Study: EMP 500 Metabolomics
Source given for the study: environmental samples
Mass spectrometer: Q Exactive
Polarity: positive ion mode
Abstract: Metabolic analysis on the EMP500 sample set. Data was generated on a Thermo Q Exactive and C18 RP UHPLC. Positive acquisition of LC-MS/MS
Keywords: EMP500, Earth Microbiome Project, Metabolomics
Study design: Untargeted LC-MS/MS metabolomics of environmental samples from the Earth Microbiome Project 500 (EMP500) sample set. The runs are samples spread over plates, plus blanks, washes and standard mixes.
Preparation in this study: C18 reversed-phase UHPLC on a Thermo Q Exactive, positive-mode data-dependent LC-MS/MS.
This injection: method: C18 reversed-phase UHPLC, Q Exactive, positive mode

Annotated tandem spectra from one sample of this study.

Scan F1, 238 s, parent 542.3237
60.0812, 6% "C3H10N+"
86.0965, 20% "C5H12N+"
104.1070, 87% "C5H14NO+"
124.9999, 8% "C2H6O4P+"
184.0734, 100% "C5H15NO4P+"
524.3125, 4%
542.3237, 8% "C28H49NO7P+ (precursor)"
Best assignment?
[M+H]+ of LPC 20:5, C28H48NO7P (rule-based lipid annotation). Double-bond position and branching are not determined.

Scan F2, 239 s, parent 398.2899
67.0545, 26% "C5H7+"
69.0701, 30% "C5H9+"
71.0494, 41%
79.0544, 31% "C6H7+"
81.0700, 32% "C6H9+"
91.0542, 69% "C7H7+"
93.0699, 42% "C7H9+"
95.0855, 25% "C7H11+"
105.0699, 36% "C8H9+"
107.0855, 30% "C8H11+"
117.0698, 91% "C9H9+"
119.0855, 49% "C9H11+"
121.1012, 27% "C9H13+"
129.0698, 33% "C10H9+"
131.0856, 75% "C10H11+"
133.1012, 74% "C10H13+"
141.0698, 39%
143.0856, 41% "C11H11+"
145.1012, 44% "C11H13+"
155.0855, 26% "C12H11+"
157.1013, 74% "C12H13+"
159.1169, 67% "C12H15+"
161.0961, 100% "C11H13O+"
169.1012, 39% "C13H13+"
173.1325, 39% "C13H17+"
183.1169, 81% "C14H15+"
187.1118, 25% "C13H15O+"
201.1273, 92% "C14H17O+"
What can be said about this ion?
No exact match. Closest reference: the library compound, CC(=O)OCC(=CC(=O)O)CCC1C(C=O)=CCC2C(C)(C)CCCC12C ([M+NH4]+ 394.2588), shifted by +4.0313 (+H4). (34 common, 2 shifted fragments) So [M+NH4]+ of C22H36O5. The link is tentative.

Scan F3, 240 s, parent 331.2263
67.0546, 41% "C5H7+"
69.0702, 51% "C5H9+"
79.0544, 44% "C6H7+"
81.0700, 67% "C6H9+"
91.0542, 65% "C7H7+"
93.0699, 54% "C7H9+"
95.0855, 36% "C7H11+"
97.0648, 45% "C6H9O+"
101.0597, 65% "C5H9O2+"
105.0699, 62% "C8H9+"
107.0855, 39% "C8H11+"
117.0699, 69% "C9H9+"
119.0856, 50% "C9H11+"
129.0549, 36% "C6H9O3+"
129.0697, 48% "C10H9+"
131.0855, 81% "C10H11+"
143.0856, 46% "C11H11+"
145.1012, 86% "C11H13+"
147.1168, 45% "C11H15+"
157.1012, 34% "C12H13+"
159.1169, 50% "C12H15+"
169.1012, 55% "C13H13+"
183.1169, 36% "C14H15+"
187.1120, 51% "C13H15O+"
187.1481, 100% "C14H19+"
281.1896, 40%
299.1999, 44%
331.2271, 38% "C21H31O3+ (precursor)"
Annotation?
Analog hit: FA 20:4;O | [M+H-H2O]+ | delta +27.9949 | +CO. (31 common, 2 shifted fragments) That gives C21H31O3+. Treat the relationship as a lead only.

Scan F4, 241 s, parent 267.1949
55.0547, 5% "C4H7+"
67.0545, 9% "C5H7+"
69.0701, 5% "C5H9+"
71.0494, 35% "C4H7O+"
79.0544, 15% "C6H7+"
81.0700, 14% "C6H9+"
83.0856, 6% "C6H11+"
91.0542, 11% "C7H7+"
93.0699, 17% "C7H9+"
95.0855, 11% "C7H11+"
97.0647, 4% "C6H9O+"
99.0804, 4% "C6H11O+"
105.0698, 7% "C8H9+"
107.0491, 6% "C7H7O+"
107.0855, 19% "C8H11+"
109.0648, 5% "C7H9O+"
109.1011, 6% "C8H13+"
119.0855, 10% "C9H11+"
121.1011, 14% "C9H13+"
123.0804, 16% "C8H11O+"
125.0961, 4%
133.1011, 13% "C10H13+"
135.1167, 8% "C10H15+"
161.0962, 5%
161.1324, 8% "C12H17+"
179.1430, 100% "C12H19O+"
180.1463, 5%
249.1847, 28% "C16H25O2+"
What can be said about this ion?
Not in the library, but it fragments like FA 18:3;O offset by -28.0313 = -C2H4. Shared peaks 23, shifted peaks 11. Formula C16H26O3, [M+H]+. Suggests C2H4 fewer (chain two carbons shorter). The scaffold is a hypothesis.

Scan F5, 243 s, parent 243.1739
67.0546, 8% "C5H7+"
71.0495, 7% "C4H7O+"
81.0700, 7% "C6H9+"
95.0855, 4%
117.0700, 20% "C9H9+"
129.0699, 15% "C10H9+"
131.0856, 100% "C10H11+"
143.0858, 10% "C11H11+"
145.1013, 12% "C11H13+"
155.0855, 4%
157.1014, 41% "C12H13+"
159.1171, 3%
169.1012, 16% "C13H13+"
183.1167, 22% "C14H15+"
225.1640, 27% "C17H21+"
243.1745, 30% "C17H23O+ (precursor)"
Best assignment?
Ion formula C17H23O+; adduct and structure open.
Chance of each structure for C17H22O [M+H]+: 1,1,4a-trimethyl-4,9,10,10a-tetrahydro-3H-phenanthren-2-one, CC1(C)C(=O)CCC2(C)c3ccccc3CCC12 (0.15); none of these (0.85)

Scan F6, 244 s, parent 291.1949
67.0545, 30% "C5H7+"
79.0544, 46% "C6H7+"
81.0700, 100% "C6H9+"
83.0856, 27% "C6H11+"
91.0542, 40% "C7H7+"
93.0699, 54% "C7H9+"
95.0491, 62% "C6H7O+"
95.0855, 77% "C7H11+"
105.0699, 35% "C8H9+"
107.0491, 74% "C7H7O+"
107.0855, 37% "C8H11+"
109.0648, 27% "C7H9O+"
119.0855, 49% "C9H11+"
121.0648, 40% "C8H9O+"
121.1011, 35% "C9H13+"
123.0804, 57% "C8H11O+"
131.0855, 38% "C10H11+"
133.1011, 29% "C10H13+"
143.0855, 27% "C11H11+"
145.1012, 29% "C11H13+"
149.0961, 95% "C10H13O+"
157.1012, 36% "C12H13+"
161.0961, 70% "C11H13O+"
163.1117, 62% "C11H15O+"
175.1118, 38% "C12H15O+"
221.1173, 53% "C13H17O3+"
273.1845, 31% "C18H25O2+"
291.1953, 70% "C18H27O3+ (precursor)"
Annotation?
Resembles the [M+H-H2O]+ spectrum of FA 18:3;O2 (m/z 293.2111); the precursor differs by -H2. 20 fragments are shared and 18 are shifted. That gives C18H27O3+. Treat the relationship as a lead only.

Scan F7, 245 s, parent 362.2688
55.0548, 5% "C4H7+"
67.0545, 20% "C5H7+"
71.0496, 6% "C4H7O+"
79.0545, 15% "C6H7+"
81.0701, 8% "C6H9+"
91.0543, 11% "C7H7+"
93.0699, 19% "C7H9+"
95.0855, 100% "C7H11+"
105.0698, 16% "C8H9+"
107.0856, 5% "C8H11+"
109.0649, 6% "C7H9O+"
117.0698, 15% "C9H9+"
119.0858, 10% "C9H11+"
121.1012, 12% "C9H13+"
129.0699, 18% "C10H9+"
131.0855, 14% "C10H11+"
133.1013, 7% "C10H13+"
141.0699, 5% "C11H9+"
143.0855, 13% "C11H11+"
145.1010, 8% "C11H13+"
155.0857, 7% "C12H11+"
157.1012, 11% "C12H13+"
159.1166, 8% "C12H15+"
169.1006, 12% "C13H13+"
171.1171, 8% "C13H15+"
183.1169, 9% "C14H15+"
185.0964, 8% "C13H13O+"
187.1121, 7% "C13H15O+"
Which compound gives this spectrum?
Ion formula C22H36NO3+; adduct and structure open.

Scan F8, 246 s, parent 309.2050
55.0547, 11% "C4H7+"
67.0545, 25% "C5H7+"
69.0702, 17% "C5H9+"
79.0544, 14% "C6H7+"
81.0700, 42% "C6H9+"
91.0542, 21% "C7H7+"
93.0699, 25% "C7H9+"
95.0856, 18% "C7H11+"
105.0699, 18% "C8H9+"
107.0855, 38% "C8H11+"
109.0649, 10% "C7H9O+"
109.1012, 47% "C8H13+"
111.0440, 19% "C6H7O2+"
119.0857, 12% "C9H11+"
121.1013, 15% "C9H13+"
123.1168, 13% "C9H15+"
133.1012, 85% "C10H13+"
135.1167, 13% "C10H15+"
137.0598, 100% "C8H9O2+"
147.1169, 11% "C11H15+"
149.0964, 10% "C10H13O+"
151.1118, 52% "C10H15O+"
161.0961, 14% "C11H13O+"
169.1226, 12%
231.1747, 11%
273.1845, 21% "C18H25O2+"
277.1798, 38%
291.1950, 32% "C18H27O3+"
What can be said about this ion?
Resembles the [M+H-2H2O]+ spectrum of FA 18:2;O3 (m/z 293.2111); the precursor differs by +O. (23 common, 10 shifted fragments) That gives C18H29O4+. The link is tentative.

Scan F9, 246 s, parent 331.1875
55.0184, 7% "C3H3O+"
67.0547, 10% "C5H7+"
69.0702, 33% "C5H9+"
79.0544, 13% "C6H7+"
81.0699, 19% "C6H9+"
91.0541, 16% "C7H7+"
93.0699, 15% "C7H9+"
97.0648, 8% "C6H9O+"
105.0698, 11% "C8H9+"
107.0491, 9% "C7H7O+"
107.0856, 6% "C8H11+"
109.0647, 10% "C7H9O+"
117.0699, 14% "C9H9+"
119.0855, 13% "C9H11+"
121.1008, 6% "C9H13+"
129.0699, 9% "C10H9+"
131.0856, 13% "C10H11+"
133.1012, 7% "C10H13+"
143.0858, 10% "C11H11+"
145.1011, 7% "C11H13+"
155.0857, 7% "C12H11+"
159.0806, 6% "C11H11O+"
169.1011, 7% "C13H13+"
187.1479, 9% "C14H19+"
201.1282, 10% "C14H17O+"
281.1891, 7%
299.2003, 11%
331.1880, 100% "C18H28NaO4+ (precursor)"
Best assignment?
Ion formula C18H28NaO4+; adduct and structure open. Another ion of the same compound would help confirm this.

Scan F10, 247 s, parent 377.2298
67.0545, 5% "C5H7+"
71.0494, 4% "C4H7O+"
81.0701, 5% "C6H9+"
91.0542, 3% "C7H7+"
93.0699, 3% "C7H9+"
95.0855, 3% "C7H11+"
105.0699, 3% "C8H9+"
107.0856, 3% "C8H11+"
109.1011, 6% "C8H13+"
119.0856, 3% "C9H11+"
121.1014, 3% "C9H13+"
129.0702, 3% "C10H9+"
131.0858, 4% "C10H11+"
133.0261, 3% "C6H6NaO2+"
145.1014, 3% "C11H13+"
155.1066, 4% "C9H15O2+"
169.1010, 2% "C13H13+"
173.1177, 11% "C9H17O3+"
173.1324, 2%
187.1329, 7% "C10H19O3+"
223.1304, 11% "C11H20NaO3+"
285.2206, 4% "C20H29O+"
304.1628, 4%
305.1718, 5% "C16H26NaO4+"
349.2354, 3% "C19H34NaO4+"
359.2195, 57% "C20H32NaO4+"
360.2229, 6%
377.2302, 100% "C20H34NaO5+ (precursor)"
What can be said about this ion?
Likely formula C20H34O5 ([M+Na]+, ion C20H34NaO5+).
Chance of each structure for C20H34O5 [M+Na]+: PGD1, CCCCCC(O)C=CC1C(=O)CC(O)C1CCCCCCC(=O)O (0.12); CCCCCC(O)C=CC(C=O)C(CCCCCCC(=O)O)C(C)=O (0.07); 6-beta-Prostaglandin I1, CCCCCC(O)C=CC1C(O)CC2OC(CCCCC(=O)O)CC21 (0.05); Prostaglandin H1, CCCCCC(O)C=CC1C2CC(OO2)C1CCCCCCC(=O)O (0.04); none of these (0.72)

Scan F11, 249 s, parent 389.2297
89.0596, 2%
95.0853, 1% "C7H11+"
219.0993, 3% "C11H16NaO3+"
223.0942, 31% "C10H16NaO4+"
224.0977, 1%
261.1463, 1%
349.1991, 2%
353.2097, 2%
389.2298, 100% "C21H34NaO5+ (precursor)"
Best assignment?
Likely formula C21H34O5 ([M+Na]+, ion C21H34NaO5+).

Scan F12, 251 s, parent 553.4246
67.0545, 20% "C5H7+"
69.0703, 13% "C5H9+"
81.0700, 31% "C6H9+"
93.0699, 19% "C7H9+"
95.0855, 37% "C7H11+"
105.0699, 17% "C8H9+"
107.0855, 18% "C8H11+"
109.1012, 22% "C8H13+"
119.0855, 22% "C9H11+"
121.1012, 20% "C9H13+"
131.0857, 18% "C10H11+"
133.1010, 17% "C10H13+"
135.1167, 15% "C10H15+"
143.0855, 13% "C11H11+"
145.1012, 25% "C11H13+"
147.1170, 15% "C11H15+"
157.1012, 22% "C12H13+"
159.1170, 22% "C12H15+"
169.1013, 14% "C13H13+"
171.1169, 23% "C13H15+"
173.1324, 16% "C13H17+"
183.1169, 14% "C14H15+"
185.1325, 20% "C14H17+"
187.1478, 12% "C14H19+"
199.1481, 15% "C15H19+"
517.4045, 14%
535.4126, 12%
553.4250, 100% "C36H57O4+ (precursor)"
What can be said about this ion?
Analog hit: Panaxatriol | CC1(C)CCCC(C)(C2CCC3(C)C2C(O)CC2C4(C)CCC(O)C(C)(C)C4C(O)CC23C)O1 | [M+H]+ | delta +76.0313 | +C6H4. (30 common, 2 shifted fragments) Likely C36H56O4, observed as [M+H]+. The scaffold is a hypothesis.

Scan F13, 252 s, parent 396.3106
71.0495, 38% "C4H7O+"
71.0858, 29% "C5H11+"
74.0967, 51%
91.0542, 22% "C7H7+"
93.0699, 27% "C7H9+"
99.0441, 100% "C5H7O2+"
99.0804, 21% "C6H11O+"
101.0598, 39% "C5H9O2+"
105.0699, 22% "C8H9+"
117.0699, 36% "C9H9+"
119.0855, 25% "C9H11+"
129.0547, 36% "C6H9O3+"
129.0696, 19% "C10H9+"
131.0704, 81% "C6H11O3+"
131.0853, 25% "C10H11+"
139.0755, 30% "C8H11O2+"
141.0699, 22% "C11H9+"
143.0855, 19% "C11H11+"
145.1013, 20% "C11H13+"
157.1012, 19% "C12H13+"
169.1012, 21% "C13H13+"
183.1168, 38% "C14H15+"
185.0962, 21% "C13H13O+"
187.1117, 22% "C13H15O+"
189.1639, 40% "C14H21+"
201.1276, 19% "C14H17O+"
283.2055, 32% "C20H27O+"
315.2321, 24% "C21H31O2+"
Best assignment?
Ion formula probably C23H42NO4+.

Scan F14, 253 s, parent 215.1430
117.0699, 4% "C9H9+"
129.0699, 8% "C10H9+"
131.0856, 100% "C10H11+"
132.0889, 5%
141.0699, 3%
155.0856, 5% "C12H11+"
169.1012, 7% "C13H13+"
171.1169, 4% "C13H15+"
197.1325, 22% "C15H17+"
215.1434, 19% "C15H19O+ (precursor)"
Which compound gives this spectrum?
Ion formula C15H19O+; adduct and structure open.

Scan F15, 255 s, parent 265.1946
67.0546, 19% "C5H7+"
69.0338, 46%
79.0543, 11% "C6H7+"
81.0700, 15% "C6H9+"
91.0542, 11% "C7H7+"
93.0699, 22% "C7H9+"
95.0856, 18% "C7H11+"
107.0856, 11% "C8H11+"
117.0697, 10% "C9H9+"
121.1011, 12% "C9H13+"
129.0701, 13% "C10H9+"
131.0855, 18% "C10H11+"
135.0803, 10%
135.1168, 15% "C10H15+"
141.0699, 27% "C11H9+"
143.0857, 12% "C11H11+"
149.0959, 20%
155.0856, 15% "C12H11+"
167.0855, 26% "C13H11+"
169.1012, 28% "C13H13+"
177.1276, 10%
181.1011, 73% "C14H13+"
183.1170, 18% "C14H15+"
195.1169, 30% "C15H15+"
197.1324, 14% "C15H17+"
209.1324, 23% "C16H17+"
223.1482, 24% "C17H19+"
265.1953, 100% "C20H25+ (precursor)"
Annotation?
Ion formula C20H25+; adduct and structure open.

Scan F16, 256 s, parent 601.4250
67.0546, 74% "C5H7+"
79.0545, 65% "C6H7+"
81.0700, 97% "C6H9+"
91.0543, 60% "C7H7+"
93.0700, 100% "C7H9+"
95.0856, 93% "C7H11+"
105.0699, 57% "C8H9+"
107.0855, 59% "C8H11+"
109.1017, 35% "C8H13+"
117.0699, 46% "C9H9+"
119.0855, 57% "C9H11+"
121.1013, 61% "C9H13+"
129.0696, 53% "C10H9+"
131.0857, 69% "C10H11+"
133.1011, 55% "C10H13+"
135.1172, 34% "C10H15+"
143.0861, 40% "C11H11+"
145.1018, 40% "C11H13+"
147.1174, 42% "C11H15+"
159.1168, 51% "C12H15+"
169.1018, 40% "C13H13+"
171.1174, 44% "C13H15+"
173.1327, 34% "C13H17+"
183.1176, 40% "C14H15+"
195.1177, 33% "C15H15+"
223.1492, 40% "C17H19+"
270.9872, 37%
601.4216, 79% "C40H57O4+ (precursor)"
Best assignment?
Ion formula C40H57O4+; adduct and structure open.

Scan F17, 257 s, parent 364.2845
57.0703, 22% "C4H9+"
67.0545, 48% "C5H7+"
69.0702, 22% "C5H9+"
79.0546, 36% "C6H7+"
81.0699, 59% "C6H9+"
91.0543, 33% "C7H7+"
93.0699, 53% "C7H9+"
95.0856, 28% "C7H11+"
105.0699, 37% "C8H9+"
107.0855, 26% "C8H11+"
117.0699, 82% "C9H9+"
119.0856, 31% "C9H11+"
129.0697, 40% "C10H9+"
131.0857, 63% "C10H11+"
143.0853, 46% "C11H11+"
145.1014, 24% "C11H13+"
149.0965, 23% "C10H13O+"
157.1010, 45% "C12H13+"
167.0855, 21% "C13H11+"
169.1012, 25% "C13H13+"
173.1326, 26% "C13H17+"
185.0963, 86% "C13H13O+"
187.1486, 34% "C14H19+"
199.1119, 28% "C14H15O+"
213.1275, 21%
301.2156, 100% "C20H29O2+"
345.2024, 23%
347.2594, 22% "C22H35O3+"
Best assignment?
Ion formula C22H38NO3+; adduct and structure open.

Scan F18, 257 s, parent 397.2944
69.0701, 39% "C5H9+"
71.0493, 5% "C4H7O+"
71.0857, 4% "C5H11+"
73.0650, 100% "C4H9O+"
81.0700, 9% "C6H9+"
83.0856, 7% "C6H11+"
89.0598, 4%
93.0698, 5% "C7H9+"
95.0856, 11% "C7H11+"
101.0961, 36% "C6H13O+"
105.0697, 4% "C8H9+"
109.1012, 9% "C8H13+"
119.0857, 5% "C9H11+"
121.1011, 4% "C9H13+"
133.1010, 5% "C10H13+"
147.1167, 5% "C11H15+"
153.0909, 6% "C9H13O2+"
155.1064, 8% "C9H15O2+"
175.1485, 8% "C13H19+"
193.1586, 5% "C13H21O+"
225.1853, 6% "C14H25O2+"
307.2256, 4% "C19H31O3+"
319.2632, 8% "C21H35O2+"
329.2474, 6% "C22H33O2+"
339.1599, 6%
347.2581, 25% "C22H35O3+"
361.2345, 6%
379.2822, 5%
Which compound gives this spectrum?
Likely formula C23H40O5 ([M+H]+, ion C23H41O5+). Class: Prenol lipids.

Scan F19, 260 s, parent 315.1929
67.0545, 11% "C5H7+"
69.0701, 8% "C5H9+"
79.0544, 13% "C6H7+"
81.0700, 22% "C6H9+"
91.0542, 11% "C7H7+"
93.0699, 13% "C7H9+"
95.0491, 17% "C6H7O+"
95.0855, 7% "C7H11+"
105.0697, 9% "C8H9+"
107.0492, 8% "C7H7O+"
107.0855, 9% "C8H11+"
109.0648, 16% "C7H9O+"
117.0698, 10% "C9H9+"
119.0856, 8% "C9H11+"
121.1014, 6% "C9H13+"
129.0699, 9% "C10H9+"
131.0855, 13% "C10H11+"
143.0856, 8% "C11H11+"
145.1012, 7% "C11H13+"
147.0807, 6% "C10H11O+"
149.0964, 6% "C10H13O+"
161.0959, 7% "C11H13O+"
171.1171, 5% "C13H15+"
199.1124, 5%
201.1277, 6% "C14H17O+"
265.1789, 14%
266.1830, 6%
315.1935, 100% "C18H28NaO3+ (precursor)"
Which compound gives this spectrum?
Ion formula C18H28NaO3+; adduct and structure open. Another ion of the same compound would help confirm this.

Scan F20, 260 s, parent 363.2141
57.0704, 4% "C4H9+"
62.9821, 7%
81.0701, 4% "C6H9+"
209.1150, 8% "C10H18NaO3+"
305.1731, 3% "C16H26NaO4+"
331.1891, 8% "C18H28NaO4+"
345.2040, 65% "C19H30NaO4+"
346.2083, 4%
363.2144, 100% "C19H32NaO5+ (precursor)"
Which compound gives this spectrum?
Likely formula C19H32O5 ([M+Na]+, ion C19H32NaO5+).

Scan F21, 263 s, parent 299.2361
55.0547, 26% "C4H7+"
57.0704, 21% "C4H9+"
67.0546, 62% "C5H7+"
79.0544, 48% "C6H7+"
81.0700, 94% "C6H9+"
83.0856, 52% "C6H11+"
91.0542, 100% "C7H7+"
93.0699, 65% "C7H9+"
95.0855, 49% "C7H11+"
105.0699, 60% "C8H9+"
107.0492, 29% "C7H7O+"
107.0855, 26% "C8H11+"
117.0698, 42% "C9H9+"
119.0856, 61% "C9H11+"
129.0699, 36% "C10H9+"
131.0855, 44% "C10H11+"
133.0648, 46% "C9H9O+"
133.1012, 30% "C10H13+"
143.0857, 26% "C11H11+"
145.1012, 26% "C11H13+"
147.0805, 21% "C10H11O+"
157.1013, 22% "C12H13+"
169.1010, 27% "C13H13+"
171.1168, 24% "C13H15+"
175.1482, 29% "C13H19+"
183.1170, 23% "C14H15+"
281.1910, 30%
299.2372, 47% "C21H31O+ (precursor)"
What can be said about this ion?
Ion formula C21H31O+; adduct and structure open.

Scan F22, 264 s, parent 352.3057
57.0703, 20% "C4H9+"
67.0545, 6% "C5H7+"
69.0703, 3%
71.0858, 25% "C5H11+"
73.0651, 5% "C4H9O+"
79.0545, 4% "C6H7+"
81.0701, 7% "C6H9+"
83.0857, 5% "C6H11+"
85.1013, 21% "C6H13+"
89.0597, 100%
91.0543, 5% "C7H7+"
93.0699, 7% "C7H9+"
95.0857, 5% "C7H11+"
105.0697, 5% "C8H9+"
107.0702, 7% "C4H11O3+"
117.0698, 3%
119.0857, 4% "C9H11+"
121.1013, 4%
131.0855, 4% "C10H11+"
133.0859, 38%
135.1166, 3%
151.0962, 5% "C6H15O4+"
177.1123, 8%
195.1228, 38% "C8H19O5+"
229.2164, 5%
275.2364, 6%
303.2309, 18%
335.2810, 25% "C18H39O5+"
Identity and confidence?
Likely formula C18H38O5 ([M+NH4]+, ion C18H42NO5+). Class: Organooxygen compounds.
Chance of each structure for C18H38O5 [M+NH4]+: 2-[2-[2-(2-decoxyethoxy)ethoxy]ethoxy]ethanol, CCCCCCCCCCOCCOCCOCCOCCO (0.44); 2-[2-[2-[2-(8-methylnonoxy)ethoxy]ethoxy]ethoxy]ethanol, CC(C)CCCCCCCOCCOCCOCCOCCO (0.04); none of these (0.52)
